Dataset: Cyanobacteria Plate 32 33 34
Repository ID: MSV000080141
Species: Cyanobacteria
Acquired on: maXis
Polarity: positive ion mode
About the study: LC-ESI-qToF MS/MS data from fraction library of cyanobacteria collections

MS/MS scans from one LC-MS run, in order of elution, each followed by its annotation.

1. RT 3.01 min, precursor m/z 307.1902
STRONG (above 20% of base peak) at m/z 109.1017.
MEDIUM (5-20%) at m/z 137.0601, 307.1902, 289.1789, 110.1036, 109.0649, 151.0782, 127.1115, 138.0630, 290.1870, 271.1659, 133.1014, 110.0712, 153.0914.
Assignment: The ion is C18H27O4+. Confidence 0.99.
Peak assignments: 307.1902 C18H27O4+ precursor; 289.1789 C18H25O3+ (loss of H2O); 153.0914 C9H13O2+; 137.0601 C8H9O2+; 133.1014 C10H13+; 127.1115 C8H15O+; 109.1017 C8H13+; 109.0649 C7H9O+

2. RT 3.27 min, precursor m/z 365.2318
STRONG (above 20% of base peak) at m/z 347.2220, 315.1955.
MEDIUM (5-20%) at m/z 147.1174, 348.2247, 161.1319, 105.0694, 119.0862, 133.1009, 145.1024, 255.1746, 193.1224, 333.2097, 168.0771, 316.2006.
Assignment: Tentative composition C21H33O5+. Confidence 0.85.
Peak assignments: 347.2220 C21H31O4+ (loss of H2O); 315.1955 C20H27O3+ (loss of CH6O2); 255.1746 C18H23O+; 193.1224 C12H17O2+; 161.1319 C12H17+; 147.1174 C11H15+; 133.1009 C10H13+; 119.0862 C9H11+; 105.0694 C8H9+

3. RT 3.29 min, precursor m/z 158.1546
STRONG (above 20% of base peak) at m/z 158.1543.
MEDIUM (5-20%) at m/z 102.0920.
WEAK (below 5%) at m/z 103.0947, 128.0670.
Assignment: The ion is C9H20NO+. Confidence 0.96.
Peak assignments: 158.1543 C9H20NO+ precursor; 102.0920 C5H12NO+ (loss of C4H8)
